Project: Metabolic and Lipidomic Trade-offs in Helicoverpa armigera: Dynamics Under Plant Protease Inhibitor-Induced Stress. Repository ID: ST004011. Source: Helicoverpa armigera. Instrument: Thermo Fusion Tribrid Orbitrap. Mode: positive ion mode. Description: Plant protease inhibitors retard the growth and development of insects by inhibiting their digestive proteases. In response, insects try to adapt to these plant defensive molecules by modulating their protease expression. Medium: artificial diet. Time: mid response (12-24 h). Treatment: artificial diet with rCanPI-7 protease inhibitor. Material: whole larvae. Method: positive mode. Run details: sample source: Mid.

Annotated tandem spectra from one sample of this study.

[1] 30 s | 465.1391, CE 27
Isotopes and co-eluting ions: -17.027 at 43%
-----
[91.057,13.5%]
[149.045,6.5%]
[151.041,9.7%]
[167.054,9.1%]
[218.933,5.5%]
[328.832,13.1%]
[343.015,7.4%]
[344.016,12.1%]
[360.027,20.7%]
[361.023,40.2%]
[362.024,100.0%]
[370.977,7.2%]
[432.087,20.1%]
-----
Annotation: Not annotated.

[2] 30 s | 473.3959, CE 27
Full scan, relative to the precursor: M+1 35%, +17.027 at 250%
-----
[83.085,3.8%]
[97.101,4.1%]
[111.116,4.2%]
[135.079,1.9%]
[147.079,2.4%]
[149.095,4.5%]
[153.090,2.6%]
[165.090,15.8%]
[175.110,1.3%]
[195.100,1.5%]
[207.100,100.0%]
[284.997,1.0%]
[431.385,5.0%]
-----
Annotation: Putatively alpha-TOCHOPHERYL ACETATE (C31H52O3, [M+H]+): CC(=O)Oc1c(C)c(C)c2c(c1C)CCC(C)(CCCC(C)CCCC(C)CCCC(C)C)O2 Chain isomers are possible.
Fragment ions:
  83.085: C6H11+
  97.101: C7H13+
  111.116: C8H15+
  147.079: C10H11O+
  149.095: C10H13O+
  153.090: C9H13O2+
  165.090: C10H13O2+
  207.100: C12H15O3+
  431.385: C29H51O2+ (C2H2O lost)

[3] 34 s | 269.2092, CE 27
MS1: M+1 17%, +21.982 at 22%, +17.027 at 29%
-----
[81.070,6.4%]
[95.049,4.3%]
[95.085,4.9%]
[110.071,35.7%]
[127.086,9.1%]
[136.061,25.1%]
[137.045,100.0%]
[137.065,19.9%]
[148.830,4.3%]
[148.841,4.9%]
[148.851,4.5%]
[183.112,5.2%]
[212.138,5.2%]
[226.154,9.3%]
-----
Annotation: Unknown.

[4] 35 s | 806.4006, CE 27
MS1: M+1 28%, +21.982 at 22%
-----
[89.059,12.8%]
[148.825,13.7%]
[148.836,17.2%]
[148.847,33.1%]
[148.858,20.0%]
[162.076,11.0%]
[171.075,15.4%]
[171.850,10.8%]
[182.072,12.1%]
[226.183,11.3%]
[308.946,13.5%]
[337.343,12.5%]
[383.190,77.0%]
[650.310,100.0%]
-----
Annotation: Not annotated.

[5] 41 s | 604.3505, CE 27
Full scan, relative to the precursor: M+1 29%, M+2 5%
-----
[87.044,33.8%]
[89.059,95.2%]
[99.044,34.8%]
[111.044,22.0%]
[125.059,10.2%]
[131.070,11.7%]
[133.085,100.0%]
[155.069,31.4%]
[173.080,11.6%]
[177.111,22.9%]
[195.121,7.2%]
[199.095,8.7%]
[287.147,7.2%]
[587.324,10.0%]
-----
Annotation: C26H54NO14+; most likely C26H50O14 as [M+NH4]+. No structure assigned.
Fragment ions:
  87.044: C4H7O2+
  89.059: C4H9O2+
  99.044: C5H7O2+
  111.044: C6H7O2+
  125.059: C7H9O2+
  131.070: C6H11O3+
  133.085: C6H13O3+
  155.069: C8H11O3+
  173.080: C8H13O4+
  177.111: C8H17O4+
  195.121: C8H19O5+
  199.095: C10H15O4+
  287.147: C14H23O6+
  587.324: C26H51O14+ (NH3 lost)

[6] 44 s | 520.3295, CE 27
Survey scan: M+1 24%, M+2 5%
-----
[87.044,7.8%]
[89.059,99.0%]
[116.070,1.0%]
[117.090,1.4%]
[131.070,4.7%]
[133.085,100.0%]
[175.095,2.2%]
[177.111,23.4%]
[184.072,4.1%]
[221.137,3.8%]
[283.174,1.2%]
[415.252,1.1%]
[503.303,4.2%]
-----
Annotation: Putatively undecaethylene glycol (C22H46O12, [M+NH4]+): OCCOCCOCCOCCOCCOCCOCCOCCOCCOCCOCCO.
Fragment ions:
  87.044: C4H7O2+
  89.059: C4H9O2+ (piece *CCOCCO)
  131.070: C6H11O3+
  133.085: C6H13O3+ (piece *CCOCCOCCO)
  175.095: C8H15O4+
  177.111: C8H17O4+ (piece *CCOCCOCCOCCO)
  221.137: C10H21O5+ (piece *CCOCCOCCOCCOCCO)
  503.303: C22H47O12+ (NH3 lost)

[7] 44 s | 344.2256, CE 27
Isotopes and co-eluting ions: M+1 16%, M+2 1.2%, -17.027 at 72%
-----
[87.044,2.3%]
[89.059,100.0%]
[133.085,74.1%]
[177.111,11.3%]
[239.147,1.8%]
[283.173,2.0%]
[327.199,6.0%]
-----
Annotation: [M+NH4]+ of C14H30O8: heptaethylene glycol, OCCOCCOCCOCCOCCOCCOCCO.
Fragment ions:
  89.059: C4H9O2+ (piece *CCOCCO)
  133.085: C6H13O3+ (piece *CCOCCOCCO)
  177.111: C8H17O4+ (piece *CCOCCOCCOCCO)
  327.199: C14H31O8+ (NH3 lost)
Structure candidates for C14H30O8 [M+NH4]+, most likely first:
  heptaethylene glycol, OCCOCCOCCOCCOCCOCCOCCO (0.96)
  other (0.04)

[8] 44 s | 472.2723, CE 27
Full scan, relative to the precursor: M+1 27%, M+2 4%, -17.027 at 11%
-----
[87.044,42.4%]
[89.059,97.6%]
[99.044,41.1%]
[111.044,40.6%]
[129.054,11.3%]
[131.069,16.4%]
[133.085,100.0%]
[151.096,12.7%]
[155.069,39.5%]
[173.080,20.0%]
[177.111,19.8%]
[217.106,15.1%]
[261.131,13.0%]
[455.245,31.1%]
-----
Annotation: C20H42NO11+; most likely C20H38O11 as [M+NH4]+. No structure assigned.
Fragment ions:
  87.044: C4H7O2+
  89.059: C4H9O2+
  99.044: C5H7O2+
  111.044: C6H7O2+
  129.054: C6H9O3+
  131.069: C6H11O3+
  133.085: C6H13O3+
  151.096: C6H15O4+
  155.069: C8H11O3+
  173.080: C8H13O4+
  177.111: C8H17O4+
  217.106: C10H17O5+
  455.245: C20H39O11+ (NH3 lost)

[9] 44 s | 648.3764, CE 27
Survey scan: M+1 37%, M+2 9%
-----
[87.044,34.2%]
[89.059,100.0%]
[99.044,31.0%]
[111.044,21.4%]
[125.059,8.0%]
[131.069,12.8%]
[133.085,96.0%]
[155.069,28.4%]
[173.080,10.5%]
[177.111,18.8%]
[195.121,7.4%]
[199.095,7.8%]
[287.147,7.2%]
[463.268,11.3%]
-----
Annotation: C28H58NO15+; most likely C28H54O15 as [M+NH4]+. No structure assigned.
Fragment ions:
  87.044: C4H7O2+
  89.059: C4H9O2+
  99.044: C5H7O2+
  111.044: C6H7O2+
  125.059: C7H9O2+
  131.069: C6H11O3+
  133.085: C6H13O3+
  155.069: C8H11O3+
  173.080: C8H13O4+
  177.111: C8H17O4+
  195.121: C8H19O5+
  199.095: C10H15O4+
  287.147: C14H23O6+
Structure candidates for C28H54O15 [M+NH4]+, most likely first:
  OCCOCCOCCOCCOCCOCCOC1COC2C(OCCOCCOCCOCCOCCO)COC12 (in silico) (0.14)
  other (0.86)

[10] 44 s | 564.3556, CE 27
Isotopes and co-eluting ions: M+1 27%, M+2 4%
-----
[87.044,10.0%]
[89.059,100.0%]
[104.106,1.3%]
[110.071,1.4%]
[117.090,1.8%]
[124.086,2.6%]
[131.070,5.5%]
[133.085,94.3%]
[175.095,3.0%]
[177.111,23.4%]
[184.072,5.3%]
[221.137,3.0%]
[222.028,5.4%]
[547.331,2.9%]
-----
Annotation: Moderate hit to dodecaethylene glycol, OCCOCCOCCOCCOCCOCCOCCOCCOCCOCCOCCOCCO; C24H50O13 as [M+NH4]+. The formula is firmer than the structure.
Fragment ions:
  87.044: C4H7O2+
  89.059: C4H9O2+
  117.090: C6H13O2+
  131.070: C6H11O3+
  133.085: C6H13O3+
  175.095: C8H15O4+
  177.111: C8H17O4+
  221.137: C10H21O5+
  547.331: C24H51O13+ (NH3 lost)

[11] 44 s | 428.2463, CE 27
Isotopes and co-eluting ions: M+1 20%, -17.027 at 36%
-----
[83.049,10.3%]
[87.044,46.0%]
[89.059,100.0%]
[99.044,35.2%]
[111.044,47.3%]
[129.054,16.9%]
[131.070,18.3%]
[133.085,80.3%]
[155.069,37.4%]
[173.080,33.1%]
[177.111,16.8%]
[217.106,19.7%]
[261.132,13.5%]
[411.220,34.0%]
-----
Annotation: C18H38NO10+; most likely C18H34O10 as [M+NH4]+. No structure assigned.
Fragment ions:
  83.049: C5H7O+
  87.044: C4H7O2+
  89.059: C4H9O2+
  99.044: C5H7O2+
  111.044: C6H7O2+
  129.054: C6H9O3+
  131.070: C6H11O3+
  133.085: C6H13O3+
  155.069: C8H11O3+
  173.080: C8H13O4+
  177.111: C8H17O4+
  217.106: C10H17O5+
  411.220: C18H35O10+ (NH3 lost)

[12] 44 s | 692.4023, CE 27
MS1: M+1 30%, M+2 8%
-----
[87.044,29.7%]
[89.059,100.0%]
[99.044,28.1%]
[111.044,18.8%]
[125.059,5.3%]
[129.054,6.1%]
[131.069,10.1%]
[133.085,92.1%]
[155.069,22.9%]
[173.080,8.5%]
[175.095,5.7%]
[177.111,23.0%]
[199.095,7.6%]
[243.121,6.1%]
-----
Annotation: C30H62NO16+; most likely C30H58O16 as [M+NH4]+. No structure assigned.
Fragment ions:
  87.044: C4H7O2+
  89.059: C4H9O2+
  99.044: C5H7O2+
  111.044: C6H7O2+
  125.059: C7H9O2+
  129.054: C6H9O3+
  131.069: C6H11O3+
  133.085: C6H13O3+
  155.069: C8H11O3+
  173.080: C8H13O4+
  175.095: C8H15O4+
  177.111: C8H17O4+
  199.095: C10H15O4+
  243.121: C12H19O5+

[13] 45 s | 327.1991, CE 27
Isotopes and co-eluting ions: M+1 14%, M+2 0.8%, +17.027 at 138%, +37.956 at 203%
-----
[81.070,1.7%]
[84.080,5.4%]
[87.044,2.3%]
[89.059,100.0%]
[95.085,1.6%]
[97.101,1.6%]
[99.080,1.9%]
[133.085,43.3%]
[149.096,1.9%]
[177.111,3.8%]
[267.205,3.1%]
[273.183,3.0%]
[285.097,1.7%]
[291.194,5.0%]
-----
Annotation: [M+H]+ of C14H30O8: heptaethylene glycol, OCCOCCOCCOCCOCCOCCOCCO.
Fragment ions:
  89.059: C4H9O2+ (piece *CCOCCO)
  133.085: C6H13O3+ (piece *CCOCCOCCO)
Structure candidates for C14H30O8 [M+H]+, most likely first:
  heptaethylene glycol, OCCOCCOCCOCCOCCOCCOCCO (0.95)
  other (0.05)

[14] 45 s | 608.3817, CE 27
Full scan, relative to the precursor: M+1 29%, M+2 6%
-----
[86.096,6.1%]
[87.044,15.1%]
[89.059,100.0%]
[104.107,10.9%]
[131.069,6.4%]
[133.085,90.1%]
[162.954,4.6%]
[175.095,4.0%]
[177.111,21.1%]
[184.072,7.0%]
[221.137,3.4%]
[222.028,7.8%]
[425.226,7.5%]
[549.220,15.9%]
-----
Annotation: The ion is C26H58NO14+.
Fragment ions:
  87.044: C4H7O2+
  89.059: C4H9O2+
  131.069: C6H11O3+
  133.085: C6H13O3+
  175.095: C8H15O4+
  177.111: C8H17O4+

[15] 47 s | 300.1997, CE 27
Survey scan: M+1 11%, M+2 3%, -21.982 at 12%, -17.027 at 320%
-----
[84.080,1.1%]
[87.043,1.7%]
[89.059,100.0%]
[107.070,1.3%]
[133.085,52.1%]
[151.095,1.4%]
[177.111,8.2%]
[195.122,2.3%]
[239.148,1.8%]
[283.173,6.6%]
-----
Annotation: [M+NH4]+ of C12H26O7: Hexaethylene glycol, OCCOCCOCCOCCOCCOCCO.
Fragment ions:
  89.059: C4H9O2+ (piece *CCOCCO)
  133.085: C6H13O3+ (piece *CCOCCOCCO)
  283.173: C12H27O7+ (NH3 lost)
Structure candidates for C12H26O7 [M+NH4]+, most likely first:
  Hexaethylene glycol, OCCOCCOCCOCCOCCOCCO (0.94)
  other (0.06)

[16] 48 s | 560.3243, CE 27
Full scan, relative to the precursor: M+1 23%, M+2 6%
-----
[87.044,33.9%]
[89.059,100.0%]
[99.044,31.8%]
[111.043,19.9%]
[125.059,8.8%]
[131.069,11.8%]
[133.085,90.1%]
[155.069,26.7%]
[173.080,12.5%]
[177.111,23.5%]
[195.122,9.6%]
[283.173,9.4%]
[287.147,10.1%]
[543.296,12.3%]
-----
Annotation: C24H50NO13+; most likely C24H46O13 as [M+NH4]+. No structure assigned.
Fragment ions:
  87.044: C4H7O2+
  89.059: C4H9O2+
  99.044: C5H7O2+
  111.043: C6H7O2+
  125.059: C7H9O2+
  131.069: C6H11O3+
  133.085: C6H13O3+
  155.069: C8H11O3+
  173.080: C8H13O4+
  177.111: C8H17O4+
  195.122: C8H19O5+
  283.173: C12H27O7+
  287.147: C14H23O6+
  543.296: C24H47O13+ (NH3 lost)

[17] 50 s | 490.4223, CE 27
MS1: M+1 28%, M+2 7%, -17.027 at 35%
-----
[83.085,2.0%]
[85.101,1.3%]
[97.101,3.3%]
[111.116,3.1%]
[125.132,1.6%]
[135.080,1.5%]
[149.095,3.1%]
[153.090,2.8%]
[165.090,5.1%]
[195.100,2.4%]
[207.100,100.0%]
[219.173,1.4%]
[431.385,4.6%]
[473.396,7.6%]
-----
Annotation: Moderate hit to alpha-TOCHOPHERYL ACETATE, CC(=O)Oc1c(C)c(C)c2c(c1C)CCC(C)(CCCC(C)CCCC(C)CCCC(C)C)O2; C31H52O3 as [M+NH4]+. The formula is firmer than the structure. Chain isomers are possible.
Fragment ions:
  83.085: C6H11+
  85.101: C6H13+
  97.101: C7H13+
  111.116: C8H15+
  125.132: C9H17+
  135.080: C9H11O+
  149.095: C10H13O+
  153.090: C9H13O2+
  165.090: C10H13O2+
  195.100: C11H15O3+
  207.100: C12H15O3+
  431.385: C29H51O2+ (C2H5NO lost)

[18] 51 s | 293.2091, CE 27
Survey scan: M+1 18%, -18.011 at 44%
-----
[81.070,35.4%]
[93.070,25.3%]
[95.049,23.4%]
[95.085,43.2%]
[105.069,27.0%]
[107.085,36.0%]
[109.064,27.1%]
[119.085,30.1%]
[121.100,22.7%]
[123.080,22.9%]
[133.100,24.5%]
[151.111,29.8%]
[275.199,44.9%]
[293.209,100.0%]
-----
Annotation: The ion is C18H29O3+.
Fragment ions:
  81.070: C6H9+
  93.070: C7H9+
  95.049: C6H7O+ (C12H22O2 lost)
  95.085: C7H11+ (C11H18O3 lost)
  105.069: C8H9+ (C10H20O3 lost)
  107.085: C8H11+ (C10H18O3 lost)
  109.064: C7H9O+ (C11H20O2 lost)
  119.085: C9H11+ (C9H18O3 lost)
  121.100: C9H13+ (C9H16O3 lost)
  123.080: C8H11O+ (C10H18O2 lost)
  133.100: C10H13+ (C8H16O3 lost)
  151.111: C10H15O+ (C8H14O2 lost)
  275.199: C18H27O2+ (H2O lost)
  293.209: precursor

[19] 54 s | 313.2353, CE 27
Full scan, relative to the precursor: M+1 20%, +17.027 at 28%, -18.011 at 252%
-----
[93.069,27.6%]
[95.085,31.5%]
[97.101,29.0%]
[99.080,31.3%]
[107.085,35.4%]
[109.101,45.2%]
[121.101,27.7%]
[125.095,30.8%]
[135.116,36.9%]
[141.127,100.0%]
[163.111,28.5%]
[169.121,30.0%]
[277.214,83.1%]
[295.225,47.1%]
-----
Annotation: The ion is C18H33O4+. This ion alone may not settle the call.
Fragment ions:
  93.069: C7H9+
  95.085: C7H11+
  97.101: C7H13+
  99.080: C6H11O+
  107.085: C8H11+
  109.101: C8H13+
  121.101: C9H13+ (C9H20O4 lost)
  125.095: C8H13O+ (C10H20O3 lost)
  135.116: C10H15+ (C8H18O4 lost)
  141.127: C9H17O+ (C9H16O3 lost)
  163.111: C11H15O+ (C7H18O3 lost)
  169.121: C10H17O2+ (C8H16O2 lost)
  277.214: C18H29O2+ (2 H2O lost)
  295.225: C18H31O3+ (H2O lost)

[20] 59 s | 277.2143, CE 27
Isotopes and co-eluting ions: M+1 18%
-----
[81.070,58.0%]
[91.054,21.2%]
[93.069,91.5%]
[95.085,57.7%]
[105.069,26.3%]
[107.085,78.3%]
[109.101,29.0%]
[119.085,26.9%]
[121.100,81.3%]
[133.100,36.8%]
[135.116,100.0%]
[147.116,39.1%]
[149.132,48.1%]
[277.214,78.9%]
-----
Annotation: The ion is C18H29O2+.
Fragment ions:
  81.070: C6H9+ (C12H20O2 lost)
  91.054: C7H7+ (C11H22O2 lost)
  93.069: C7H9+ (C11H20O2 lost)
  95.085: C7H11+ (C11H18O2 lost)
  105.069: C8H9+ (C10H20O2 lost)
  107.085: C8H11+ (C10H18O2 lost)
  109.101: C8H13+ (C10H16O2 lost)
  119.085: C9H11+ (C9H18O2 lost)
  121.100: C9H13+ (C9H16O2 lost)
  133.100: C10H13+ (C8H16O2 lost)
  135.116: C10H15+ (C8H14O2 lost)
  147.116: C11H15+ (C7H14O2 lost)
  149.132: C11H17+ (C7H12O2 lost)
  277.214: precursor

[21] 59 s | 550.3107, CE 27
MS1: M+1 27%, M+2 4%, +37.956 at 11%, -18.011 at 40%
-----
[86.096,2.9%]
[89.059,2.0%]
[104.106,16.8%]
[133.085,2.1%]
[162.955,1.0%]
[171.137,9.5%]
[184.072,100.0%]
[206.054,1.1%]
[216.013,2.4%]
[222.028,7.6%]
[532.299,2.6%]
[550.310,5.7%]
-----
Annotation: The ion is C26H49NO9P+.
Fragment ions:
  104.106: C5H14NO+
  171.137: C10H19O2+
  184.072: C5H15NO4P+
  550.310: precursor

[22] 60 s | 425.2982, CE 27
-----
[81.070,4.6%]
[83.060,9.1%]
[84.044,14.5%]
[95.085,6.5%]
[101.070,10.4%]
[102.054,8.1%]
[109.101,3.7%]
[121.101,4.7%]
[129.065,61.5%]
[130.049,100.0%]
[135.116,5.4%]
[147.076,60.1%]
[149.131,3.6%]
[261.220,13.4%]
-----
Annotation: C23H41N2O5+; most likely C23H40N2O5 as [M+H]+. No structure assigned.
Fragment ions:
  81.070: C6H9+
  83.060: C4H7N2+
  84.044: C4H6NO+
  95.085: C7H11+
  101.070: C4H9N2O+
  102.054: C4H8NO2+
  121.101: C9H13+
  129.065: C5H9N2O2+
  130.049: C5H8NO3+
  135.116: C10H15+
  147.076: C5H11N2O3+
  261.220: C18H29O+ (C5H12N2O4 lost)

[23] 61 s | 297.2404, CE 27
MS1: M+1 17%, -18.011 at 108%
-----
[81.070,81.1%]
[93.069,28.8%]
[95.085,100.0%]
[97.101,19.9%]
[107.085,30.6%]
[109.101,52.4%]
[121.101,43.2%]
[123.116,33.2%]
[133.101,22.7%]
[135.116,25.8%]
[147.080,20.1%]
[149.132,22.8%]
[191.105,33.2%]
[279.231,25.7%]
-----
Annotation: The ion is C18H33O3+.
Fragment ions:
  81.070: C6H9+
  93.069: C7H9+
  95.085: C7H11+
  97.101: C7H13+
  107.085: C8H11+ (C10H22O3 lost)
  109.101: C8H13+ (C10H20O3 lost)
  121.101: C9H13+ (C9H20O3 lost)
  123.116: C9H15+ (C9H18O3 lost)
  133.101: C10H13+ (C8H20O3 lost)
  135.116: C10H15+ (C8H18O3 lost)
  147.080: C10H11O+ (C8H22O2 lost)
  149.132: C11H17+ (C7H16O3 lost)
  279.231: C18H31O2+ (H2O lost)

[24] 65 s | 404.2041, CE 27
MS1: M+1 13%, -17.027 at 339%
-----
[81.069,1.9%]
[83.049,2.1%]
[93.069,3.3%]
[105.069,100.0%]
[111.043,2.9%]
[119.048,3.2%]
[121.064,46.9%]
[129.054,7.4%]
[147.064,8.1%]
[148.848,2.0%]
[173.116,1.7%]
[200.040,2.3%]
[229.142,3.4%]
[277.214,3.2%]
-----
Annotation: C22H30NO6+; most likely C22H26O6 as [M+NH4]+. No structure assigned.
Fragment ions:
  105.069: C8H9+
  121.064: C8H9O+
  129.054: C6H9O3+
  147.064: C6H11O4+
Structure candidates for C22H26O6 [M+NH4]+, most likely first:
  Cc1ccc(C2OC3COC(c4ccc(C)cc4)OC3C(C(O)CO)O2)cc1 (0.33)
  Cc1ccccc1C1OC2COC(c3ccccc3C)OC2C(C(O)CO)O1 (0.08)
  Cc1ccc(C2OCC(C(O)C(O)C3COC(c4ccc(C)cc4)O3)O2)cc1 (0.08)
  Cc1ccc(C2OCC(C3OC(c4ccc(C)cc4)OC3C(O)CO)O2)cc1 (0.05)
  other (0.46)

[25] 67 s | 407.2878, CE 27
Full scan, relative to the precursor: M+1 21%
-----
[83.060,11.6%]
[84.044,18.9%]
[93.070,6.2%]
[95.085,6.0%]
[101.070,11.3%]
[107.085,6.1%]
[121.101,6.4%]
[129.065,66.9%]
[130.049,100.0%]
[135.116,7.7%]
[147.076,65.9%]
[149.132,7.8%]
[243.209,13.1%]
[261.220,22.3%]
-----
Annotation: C23H38N2O4, seen as [M+H]+: FA 18:3 amide of glutamine. Double-bond position and branching are not determined.
Fragment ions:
  83.060: C4H7N2+
  84.044: C4H6NO+
  93.070: C7H9+
  95.085: C7H11+
  101.070: C4H9N2O+
  107.085: C8H11+
  121.101: C9H13+
  129.065: C5H9N2O2+
  130.049: C5H8NO3+
  135.116: C10H15+
  147.076: C5H11N2O3+
  149.132: C11H17+
  243.209: C18H27+ (C5H12N2O4 lost)
  261.220: C18H29O+ (C5H10N2O3 lost)

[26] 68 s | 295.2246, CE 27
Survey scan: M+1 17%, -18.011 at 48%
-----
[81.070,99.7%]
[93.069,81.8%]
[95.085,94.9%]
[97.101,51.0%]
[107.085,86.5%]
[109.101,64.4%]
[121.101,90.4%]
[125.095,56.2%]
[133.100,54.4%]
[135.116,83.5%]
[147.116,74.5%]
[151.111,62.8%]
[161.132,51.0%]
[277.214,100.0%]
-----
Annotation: Best ion formula, uncertain: C18H31O3+.
Fragment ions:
  81.070: C6H9+
  93.069: C7H9+
  95.085: C7H11+
  97.101: C7H13+ (C11H18O3 lost)
  107.085: C8H11+ (C10H20O3 lost)
  109.101: C8H13+ (C10H18O3 lost)
  121.101: C9H13+ (C9H18O3 lost)
  125.095: C8H13O+ (C10H18O2 lost)
  133.100: C10H13+ (C8H18O3 lost)
  135.116: C10H15+ (C8H16O3 lost)
  147.116: C11H15+ (C7H16O3 lost)
  151.111: C10H15O+ (C8H16O2 lost)
  161.132: C12H17+ (C6H14O3 lost)
  277.214: C18H29O2+ (H2O lost)

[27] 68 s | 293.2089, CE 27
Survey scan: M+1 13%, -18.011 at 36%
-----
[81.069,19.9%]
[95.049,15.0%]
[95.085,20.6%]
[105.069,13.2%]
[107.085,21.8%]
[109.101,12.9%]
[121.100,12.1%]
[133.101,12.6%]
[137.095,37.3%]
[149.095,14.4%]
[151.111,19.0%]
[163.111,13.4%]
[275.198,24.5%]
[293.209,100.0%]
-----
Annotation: The ion is C18H29O3+.
Fragment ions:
  81.069: C6H9+
  95.049: C6H7O+ (C12H22O2 lost)
  95.085: C7H11+ (C11H18O3 lost)
  105.069: C8H9+ (C10H20O3 lost)
  107.085: C8H11+ (C10H18O3 lost)
  109.101: C8H13+ (C10H16O3 lost)
  121.100: C9H13+ (C9H16O3 lost)
  133.101: C10H13+ (C8H16O3 lost)
  137.095: C9H13O+ (C9H16O2 lost)
  149.095: C10H13O+ (C8H16O2 lost)
  151.111: C10H15O+ (C8H14O2 lost)
  163.111: C11H15O+ (C7H14O2 lost)
  275.198: C18H27O2+ (H2O lost)
  293.209: precursor

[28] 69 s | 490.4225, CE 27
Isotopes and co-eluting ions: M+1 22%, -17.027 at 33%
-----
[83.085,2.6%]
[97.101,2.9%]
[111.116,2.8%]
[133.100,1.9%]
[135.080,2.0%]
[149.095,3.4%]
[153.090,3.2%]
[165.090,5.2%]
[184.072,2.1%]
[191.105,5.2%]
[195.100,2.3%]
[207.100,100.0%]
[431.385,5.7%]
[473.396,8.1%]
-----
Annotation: Formula C31H52O3, ion [M+NH4]+. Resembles alpha-TOCHOPHERYL ACETATE (CC(=O)Oc1c(C)c(C)c2c(c1C)CCC(C)(CCCC(C)CCCC(C)CCCC(C)C)O2) but not peak for peak; possibly an isomer. Chain isomers are possible.
Fragment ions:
  83.085: C6H11+
  97.101: C7H13+
  111.116: C8H15+
  135.080: C9H11O+
  149.095: C10H13O+
  153.090: C9H13O2+
  165.090: C10H13O2+
  195.100: C11H15O3+
  207.100: C12H15O3+
  431.385: C29H51O2+ (C2H5NO lost)

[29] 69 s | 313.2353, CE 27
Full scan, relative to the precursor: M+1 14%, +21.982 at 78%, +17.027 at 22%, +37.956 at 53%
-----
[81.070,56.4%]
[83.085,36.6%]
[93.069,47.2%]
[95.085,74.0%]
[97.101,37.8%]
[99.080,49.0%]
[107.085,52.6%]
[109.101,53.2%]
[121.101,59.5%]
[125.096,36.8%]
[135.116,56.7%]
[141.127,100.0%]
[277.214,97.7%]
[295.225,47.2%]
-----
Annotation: The ion is C18H33O4+. This ion alone may not settle the call.
Fragment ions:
  81.070: C6H9+
  83.085: C6H11+
  93.069: C7H9+
  95.085: C7H11+
  97.101: C7H13+
  99.080: C6H11O+
  107.085: C8H11+
  109.101: C8H13+
  121.101: C9H13+ (C9H20O4 lost)
  125.096: C8H13O+ (C10H20O3 lost)
  135.116: C10H15+ (C8H18O4 lost)
  141.127: C9H17O+ (C9H16O3 lost)
  277.214: C18H29O2+ (2 H2O lost)
  295.225: C18H31O3+ (H2O lost)

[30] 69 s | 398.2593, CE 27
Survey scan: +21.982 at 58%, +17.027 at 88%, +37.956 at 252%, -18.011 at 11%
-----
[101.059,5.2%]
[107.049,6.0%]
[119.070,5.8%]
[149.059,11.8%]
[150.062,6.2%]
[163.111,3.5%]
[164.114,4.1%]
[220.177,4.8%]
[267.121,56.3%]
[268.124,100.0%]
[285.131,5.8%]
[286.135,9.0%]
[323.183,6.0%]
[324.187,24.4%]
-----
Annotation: No annotation.

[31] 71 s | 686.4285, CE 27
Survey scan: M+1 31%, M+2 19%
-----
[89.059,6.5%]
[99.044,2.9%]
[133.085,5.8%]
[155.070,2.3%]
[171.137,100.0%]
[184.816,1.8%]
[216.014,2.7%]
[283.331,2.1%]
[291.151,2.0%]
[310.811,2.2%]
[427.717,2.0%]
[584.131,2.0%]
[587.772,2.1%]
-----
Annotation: C32H64NO14+; most likely C32H60O14 as [M+NH4]+. No structure assigned.
Fragment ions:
  89.059: C4H9O2+
  133.085: C6H13O3+
  171.137: C10H19O2+
Structure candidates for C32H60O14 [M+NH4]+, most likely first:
  CCCCCCCC(=O)OCCOCCOCCOCCOCCOCCOCCOCCOCCOC(=O)CCCCC(=O)O (0.12)
  CCCCC(CC)C(=O)OCCOCCOCCOCCOCCOCCOCCOCCOCCOC(=O)CCCCC(=O)O (0.04)
  other (0.84)

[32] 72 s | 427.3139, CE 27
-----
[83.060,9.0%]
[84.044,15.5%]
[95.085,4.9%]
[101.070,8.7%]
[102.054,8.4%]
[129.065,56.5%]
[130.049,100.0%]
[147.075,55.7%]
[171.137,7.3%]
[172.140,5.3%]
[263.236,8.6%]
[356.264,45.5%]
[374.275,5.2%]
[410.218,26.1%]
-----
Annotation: C23H43N2O5+; most likely C23H42N2O5 as [M+H]+. No structure assigned.
Fragment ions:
  83.060: C4H7N2+
  84.044: C4H6NO+
  95.085: C7H11+
  101.070: C4H9N2O+
  102.054: C4H8NO2+
  129.065: C5H9N2O2+
  130.049: C5H8NO3+
  147.075: C5H11N2O3+
  171.137: C10H19O2+
  263.236: C18H31O+ (C5H12N2O4 lost)

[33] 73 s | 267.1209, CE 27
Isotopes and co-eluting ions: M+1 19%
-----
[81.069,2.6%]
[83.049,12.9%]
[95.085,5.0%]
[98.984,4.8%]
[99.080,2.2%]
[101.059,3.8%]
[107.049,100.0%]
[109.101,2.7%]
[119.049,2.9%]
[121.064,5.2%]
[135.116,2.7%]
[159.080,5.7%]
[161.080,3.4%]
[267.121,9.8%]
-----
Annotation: The ion is C14H19O5+.
Fragment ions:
  83.049: C5H7O+ (C9H12O4 lost)
  95.085: C7H11+ (C7H8O5 lost)
  107.049: C7H7O+ (C7H12O4 lost)
  121.064: C8H9O+ (C6H10O4 lost)
  159.080: C11H11O+ (C3H8O4 lost)
  267.121: precursor
